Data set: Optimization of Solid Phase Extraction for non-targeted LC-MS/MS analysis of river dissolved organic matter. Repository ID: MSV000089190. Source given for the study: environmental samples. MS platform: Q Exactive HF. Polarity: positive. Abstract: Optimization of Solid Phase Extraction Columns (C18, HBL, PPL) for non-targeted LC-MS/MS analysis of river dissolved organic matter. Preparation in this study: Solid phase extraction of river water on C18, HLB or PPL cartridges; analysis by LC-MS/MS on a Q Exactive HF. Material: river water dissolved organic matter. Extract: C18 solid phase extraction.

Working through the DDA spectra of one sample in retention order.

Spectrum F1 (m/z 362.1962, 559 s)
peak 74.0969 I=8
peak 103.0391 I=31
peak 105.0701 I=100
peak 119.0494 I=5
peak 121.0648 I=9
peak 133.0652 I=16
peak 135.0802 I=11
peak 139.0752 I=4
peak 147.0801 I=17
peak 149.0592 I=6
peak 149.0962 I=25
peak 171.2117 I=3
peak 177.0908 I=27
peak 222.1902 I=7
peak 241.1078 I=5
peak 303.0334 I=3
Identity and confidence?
Composition C20H28NO5+; not identified further. Confidence 0.99.
Peak assignments: 103.0391 C4H7O3+ | 105.0701 C8H9+ | 119.0494 C8H7O+ | 121.0648 C8H9O+ | 133.0652 C9H9O+ | 135.0802 C9H11O+ | 147.0801 C10H11O+ | 149.0592 C9H9O2+ | 149.0962 C10H13O+ | 177.0908 C11H13O2+ loss of C9H15NO3 | 241.1078 C12H17O5+ loss of C8H11N

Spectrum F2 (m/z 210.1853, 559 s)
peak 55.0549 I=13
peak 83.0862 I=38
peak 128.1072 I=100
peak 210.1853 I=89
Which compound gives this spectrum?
Composition C13H24NO+; not identified further. Confidence 1.00.
Structure candidates for C13H23NO [M+H]+, most likely first: N,N-dicyclohexylformamide, O=CN(C1CCCCC1)C1CCCCC1 (0.22) | N-cyclohexylcyclohexanecarboxamide, O=C(NC1CCCCC1)C1CCCCC1 (0.05) | none of these (0.73)
Peak assignments: 55.0549 C4H7+ loss of C9H17NO | 83.0862 C6H11+ loss of C7H13NO | 128.1072 C7H14NO+ loss of C6H10 | 210.1853 precursor

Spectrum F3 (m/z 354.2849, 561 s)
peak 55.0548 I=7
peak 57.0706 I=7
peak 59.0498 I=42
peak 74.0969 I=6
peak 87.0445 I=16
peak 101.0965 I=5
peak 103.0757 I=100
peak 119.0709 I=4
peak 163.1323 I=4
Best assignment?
Likely formula C17H36O6 ([M+NH4]+, ion C17H40NO6+). Class: Organooxygen compounds. Confidence 0.95.
Structure candidates for C17H36O6 [M+NH4]+, most likely first: CCCCOCCOCCOCOCCOCCOCCCC (0.42) | none of these (0.58)
Peak assignments: 55.0548 C4H7+ | 57.0706 C4H9+ | 59.0498 C3H7O+ | 87.0445 C4H7O2+ | 101.0965 C6H13O+ | 103.0757 C5H11O2+ | 163.1323 C8H19O3+ loss of C9H21NO3

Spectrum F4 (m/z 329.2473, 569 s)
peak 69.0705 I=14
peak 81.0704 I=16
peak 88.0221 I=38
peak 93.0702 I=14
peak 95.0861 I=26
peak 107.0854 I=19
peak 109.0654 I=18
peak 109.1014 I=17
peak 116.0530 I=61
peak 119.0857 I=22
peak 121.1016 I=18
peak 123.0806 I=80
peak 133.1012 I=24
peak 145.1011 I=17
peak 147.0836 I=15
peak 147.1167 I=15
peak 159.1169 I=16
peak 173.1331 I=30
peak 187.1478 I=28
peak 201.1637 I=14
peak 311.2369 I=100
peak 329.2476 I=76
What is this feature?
Composition C22H33O2+; not identified further. Confidence 1.00.
Peak assignments: 69.0705 C5H9+ | 81.0704 C6H9+ | 93.0702 C7H9+ | 95.0861 C7H11+ | 107.0854 C8H11+ | 109.0654 C7H9O+ | 109.1014 C8H13+ | 119.0857 C9H11+ | 121.1016 C9H13+ | 123.0806 C8H11O+ | 133.1012 C10H13+ loss of C12H20O2 | 145.1011 C11H13+ loss of C11H20O2 | 147.1167 C11H15+ loss of C11H18O2 | 159.1169 C12H15+ loss of C10H18O2 | 173.1331 C13H17+ loss of C9H16O2 | 187.1478 C14H19+ loss of C8H14O2 | 201.1637 C15H21+ loss of C7H12O2 | 311.2369 C22H31O+ loss of H2O | 329.2476 precursor

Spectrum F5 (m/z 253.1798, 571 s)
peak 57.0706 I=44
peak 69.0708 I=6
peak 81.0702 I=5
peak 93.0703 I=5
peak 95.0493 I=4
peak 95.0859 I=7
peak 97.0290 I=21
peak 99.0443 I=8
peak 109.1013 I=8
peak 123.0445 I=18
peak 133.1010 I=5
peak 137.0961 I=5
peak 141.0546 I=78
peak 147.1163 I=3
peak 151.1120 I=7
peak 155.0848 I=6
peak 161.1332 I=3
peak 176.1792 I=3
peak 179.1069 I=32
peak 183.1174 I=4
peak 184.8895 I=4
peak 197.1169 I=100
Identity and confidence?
Likely formula C15H24O3 ([M+H]+, ion C15H25O3+). Confidence 0.93.
Structure candidates for C15H24O3 [M+H]+, most likely first: 5,7-ditert-butyl-8-oxabicyclo[3.2.1]octane-3,6-dione, CC(C)(C)C1C(=O)C2(C(C)(C)C)CC(=O)CC1O2 (0.09) | CC(C)(C)CC(=O)C=CC=CC(=O)OC(C)(C)C (in silico) (0.04) | none of these (0.87)
Peak assignments: 57.0706 C4H9+ loss of C11H16O3 | 69.0708 C5H9+ loss of C10H16O3 | 81.0702 C6H9+ loss of C9H16O3 | 93.0703 C7H9+ loss of C8H16O3 | 95.0859 C7H11+ loss of C8H14O3 | 97.0290 C5H5O2+ loss of C10H20O | 99.0443 C5H7O2+ loss of C10H18O | 109.1013 C8H13+ loss of C7H12O3 | 123.0445 C7H7O2+ loss of C8H18O | 133.1010 C10H13+ loss of C5H12O3 | 137.0961 C9H13O+ loss of C6H12O2 | 141.0546 C7H9O3+ loss of C8H16 | 151.1120 C10H15O+ loss of C5H10O2 | 155.0848 C12H11+ loss of C3H14O3 | 179.1069 C11H15O2+ loss of C4H10O | 183.1174 C14H15+ loss of CH10O3 | 197.1169 C11H17O3+ loss of C4H8

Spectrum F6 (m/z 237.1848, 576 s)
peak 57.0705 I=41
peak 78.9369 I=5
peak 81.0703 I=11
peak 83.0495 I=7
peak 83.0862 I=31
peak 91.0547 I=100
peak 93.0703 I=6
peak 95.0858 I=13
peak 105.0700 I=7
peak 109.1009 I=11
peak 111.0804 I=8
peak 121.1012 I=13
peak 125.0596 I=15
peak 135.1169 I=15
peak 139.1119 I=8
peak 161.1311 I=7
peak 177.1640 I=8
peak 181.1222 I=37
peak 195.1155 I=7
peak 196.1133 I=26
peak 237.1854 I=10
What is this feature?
Likely formula C15H24O2 ([M+H]+, ion C15H25O2+). Class: Benzene and substituted derivatives. Confidence 0.98.
Structure candidates for C15H24O2 [M+H]+, most likely first: 2,6-di-tert-butyl-4-methoxyphenol, COc1cc(C(C)(C)C)c(O)c(C(C)(C)C)c1 (0.30) | 2,5-Di-tert-butyl-4-methoxyphenol, COc1cc(C(C)(C)C)c(O)cc1C(C)(C)C (0.10) | BHT-OH, CC1(O)C=C(C(C)(C)C)C(=O)C(C(C)(C)C)=C1 (0.10) | 3,5-Di-tert-butyl-4-hydroxybenzyl alcohol, CC(C)(C)c1cc(CO)cc(C(C)(C)C)c1O (0.04) | none of these (0.46)
Peak assignments: 57.0705 C4H9+ loss of C11H16O2 | 81.0703 C6H9+ loss of C9H16O2 | 83.0495 C5H7O+ loss of C10H18O | 83.0862 C6H11+ loss of C9H14O2 | 91.0547 C7H7+ loss of C8H18O2 | 93.0703 C7H9+ loss of C8H16O2 | 95.0858 C7H11+ loss of C8H14O2 | 105.0700 C8H9+ loss of C7H16O2 | 109.1009 C8H13+ loss of C7H12O2 | 111.0804 C7H11O+ loss of C8H14O | 121.1012 C9H13+ loss of C6H12O2 | 125.0596 C7H9O2+ loss of C8H16 | 135.1169 C10H15+ loss of C5H10O2 | 139.1119 C9H15O+ loss of C6H10O | 177.1640 C13H21+ loss of C2H4O2 | 181.1222 C11H17O2+ loss of C4H8 | 237.1854 precursor

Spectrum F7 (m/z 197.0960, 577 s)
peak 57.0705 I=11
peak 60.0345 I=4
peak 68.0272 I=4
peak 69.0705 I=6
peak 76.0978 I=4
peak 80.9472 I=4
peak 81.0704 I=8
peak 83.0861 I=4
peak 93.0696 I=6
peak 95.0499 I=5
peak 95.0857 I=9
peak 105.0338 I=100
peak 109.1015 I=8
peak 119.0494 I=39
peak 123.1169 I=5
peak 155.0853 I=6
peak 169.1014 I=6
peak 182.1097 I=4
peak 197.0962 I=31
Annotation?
Composition C14H13O+; not identified further. Confidence 1.00.
Peak assignments: 81.0704 C6H9+ loss of C8H4O | 93.0696 C7H9+ loss of C7H4O | 95.0499 C6H7O+ loss of C8H6 | 105.0338 C7H5O+ loss of C7H8 | 119.0494 C8H7O+ loss of C6H6 | 155.0853 C12H11+ loss of C2H2O | 169.1014 C13H13+ loss of CO | 197.0962 precursor

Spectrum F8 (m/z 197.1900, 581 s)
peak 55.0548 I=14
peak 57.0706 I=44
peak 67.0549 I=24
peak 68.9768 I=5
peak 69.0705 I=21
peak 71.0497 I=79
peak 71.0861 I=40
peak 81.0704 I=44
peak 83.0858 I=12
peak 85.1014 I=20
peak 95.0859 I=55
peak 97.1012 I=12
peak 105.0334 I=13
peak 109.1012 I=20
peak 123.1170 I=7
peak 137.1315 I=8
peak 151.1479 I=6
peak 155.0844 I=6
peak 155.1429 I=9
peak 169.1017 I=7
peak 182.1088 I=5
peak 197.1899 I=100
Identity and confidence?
Composition C13H25O+; not identified further. Confidence 1.00.
Peak assignments: 55.0548 C4H7+ loss of C9H18O | 57.0706 C4H9+ loss of C9H16O | 67.0549 C5H7+ loss of C8H18O | 69.0705 C5H9+ loss of C8H16O | 71.0497 C4H7O+ loss of C9H18 | 71.0861 C5H11+ loss of C8H14O | 81.0704 C6H9+ loss of C7H16O | 83.0858 C6H11+ loss of C7H14O | 85.1014 C6H13+ loss of C7H12O | 95.0859 C7H11+ loss of C6H14O | 97.1012 C7H13+ loss of C6H12O | 109.1012 C8H13+ loss of C5H12O | 123.1170 C9H15+ loss of C4H10O | 151.1479 C11H19+ loss of C2H6O | 155.1429 C10H19O+ loss of C3H6 | 197.1899 precursor
